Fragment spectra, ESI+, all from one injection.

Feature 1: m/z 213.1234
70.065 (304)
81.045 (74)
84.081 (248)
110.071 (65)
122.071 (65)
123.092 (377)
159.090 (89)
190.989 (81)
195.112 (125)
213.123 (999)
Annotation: The ion is C10H17N2O3+. tR 16 s.
Candidates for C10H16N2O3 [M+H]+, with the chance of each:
  Pro-Pro, O=C(O)C1CCCN1C(=O)C1CCCN1 (0.35)
  not listed (0.65)
Peak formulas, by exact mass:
  70.065 = C4H8N+
  81.045 = C4H5N2+
  84.081 = C5H10N+
  123.092 = C7H11N2+ (loss of C3H6O3)
  195.112 = C10H15N2O2+ (loss of H2O)
  213.123 = C10H17N2O3+ precursor

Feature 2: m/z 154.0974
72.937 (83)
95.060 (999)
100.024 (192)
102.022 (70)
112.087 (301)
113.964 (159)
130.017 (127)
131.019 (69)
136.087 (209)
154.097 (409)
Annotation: The ion is C7H12N3O+. Another ion of the same compound would help confirm this. tR 17 s.
Peak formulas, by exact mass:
  95.060 = C5H7N2+ (loss of C2H5NO)
  112.087 = C5H10N3+ (loss of C2H2O)
  136.087 = C7H10N3+ (loss of H2O)
  154.097 = C7H12N3O+ precursor

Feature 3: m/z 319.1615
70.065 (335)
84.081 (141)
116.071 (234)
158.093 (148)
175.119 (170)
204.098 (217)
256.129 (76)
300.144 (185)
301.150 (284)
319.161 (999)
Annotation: Likely formula C12H22N4O6 ([M+H]+, ion C12H23N4O6+). Class: Carboxylic acids and derivatives. tR 18 s.
Candidates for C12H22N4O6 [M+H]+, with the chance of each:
  Imidazolone A, NC(CCCN=C1NC(=O)C(CC(O)C(O)CO)N1)C(=O)O (0.32)
  NC1=NC(CC(O)C(O)CO)C(=O)N1CCCC(N)C(=O)O (0.09)
  N=C1NC(=O)C(CC(O)C(O)CO)N1CCCC(N)C(=O)O (0.07)
  CC1(O)NC(=NCCCC(N)C(=O)O)NC(C)(C(=O)O)C1O (0.04)
  not listed (0.48)
Peak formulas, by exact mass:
  70.065 = C4H8N+
  84.081 = C5H10N+
  116.071 = C5H10NO2+
  158.093 = C6H12N3O2+
  175.119 = C6H15N4O2+
  204.098 = C7H14N3O4+
  256.129 = C11H18N3O4+ (loss of CH5NO2)
  300.144 = C12H20N4O5+•
  301.150 = C12H21N4O5+ (loss of H2O)
  319.161 = C12H23N4O6+ precursor

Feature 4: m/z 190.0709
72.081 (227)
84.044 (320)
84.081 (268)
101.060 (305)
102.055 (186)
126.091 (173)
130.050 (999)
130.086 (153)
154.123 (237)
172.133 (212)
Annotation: Likely formula C7H11NO5 ([M+H]+, ion C7H12NO5+). tR 21 s.
Candidates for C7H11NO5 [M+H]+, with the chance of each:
  N-acetyl-dl-glutamic acid, CC(=O)NC(CCC(=O)O)C(=O)O (0.46)
  not listed (0.54)
Peak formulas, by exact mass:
  72.081 = C4H10N+
  84.044 = C4H6NO+
  84.081 = C5H10N+
  101.060 = C5H9O2+ (loss of C2H3NO3)
  102.055 = C4H8NO2+ (loss of C3H4O3)
  130.050 = C5H8NO3+ (loss of C2H4O2)

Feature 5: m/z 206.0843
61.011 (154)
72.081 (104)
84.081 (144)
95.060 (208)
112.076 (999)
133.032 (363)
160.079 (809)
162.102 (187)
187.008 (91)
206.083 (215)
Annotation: Likely formula C8H15NO3S ([M+H]+, ion C8H16NO3S+). Class: Carboxylic acids and derivatives. tR 23 s.
Candidates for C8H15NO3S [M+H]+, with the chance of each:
  CSCCC(NC(C)C=O)C(=O)O (0.10)
  not listed (0.90)
Peak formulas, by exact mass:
  61.011 = C2H5S+
  72.081 = C4H10N+
  84.081 = C5H10N+
  112.076 = C6H10NO+ (loss of C2H6O2S)
  133.032 = C5H9O2S+ (loss of C3H7NO)
  160.079 = C7H14NOS+ (loss of CH2O2)
  206.083 = C8H16NO3S+ precursor

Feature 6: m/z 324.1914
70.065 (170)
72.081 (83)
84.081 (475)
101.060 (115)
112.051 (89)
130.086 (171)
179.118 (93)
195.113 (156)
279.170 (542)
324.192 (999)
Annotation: C16H26N3O4+ fits the precursor and fragments; [M+H]+ of C16H25N3O4. Structure not assigned. tR 24 s.
Peak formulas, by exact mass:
  70.065 = C4H8N+
  72.081 = C4H10N+
  84.081 = C5H10N+
  101.060 = C5H9O2+
  112.051 = C4H6N3O+
  130.086 = C6H12NO2+
  179.118 = C10H15N2O+
  195.113 = C10H15N2O2+
  279.170 = C15H23N2O3+ (loss of CH3NO)
  324.192 = C16H26N3O4+ precursor

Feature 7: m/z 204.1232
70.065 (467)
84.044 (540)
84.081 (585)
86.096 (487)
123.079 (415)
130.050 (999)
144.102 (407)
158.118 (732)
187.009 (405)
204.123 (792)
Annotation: The ion is C9H18NO4+. Class: Carboxylic acids and derivatives. tR 24 s.
Peak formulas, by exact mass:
  70.065 = C4H8N+
  84.044 = C4H6NO+
  84.081 = C5H10N+
  86.096 = C5H12N+
  130.050 = C5H8NO3+ (loss of C4H10O)
  144.102 = C7H14NO2+ (loss of C2H4O2)
  158.118 = C8H16NO2+ (loss of CH2O2)
  204.123 = C9H18NO4+ precursor

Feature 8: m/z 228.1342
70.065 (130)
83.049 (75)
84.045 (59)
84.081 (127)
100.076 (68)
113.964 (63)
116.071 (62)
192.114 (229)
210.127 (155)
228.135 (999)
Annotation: The ion is C10H18N3O3+. Another ion of the same compound would help confirm this. tR 31 s.
Peak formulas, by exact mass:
  70.065 = C4H8N+
  83.049 = C5H7O+
  84.045 = C4H6NO+
  84.081 = C5H10N+
  100.076 = C5H10NO+
  116.071 = C5H10NO2+
  192.114 = C10H14N3O+ (loss of 2 H2O)
  228.135 = C10H18N3O3+ precursor

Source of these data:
Organism: Rattus norvegicus
Acquired on: Q Exactive
Preparation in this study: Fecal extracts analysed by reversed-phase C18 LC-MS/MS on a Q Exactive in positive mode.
Treatment: prebiotic diet
Material: feces
Dataset: ONR Primary - Rat - fecal
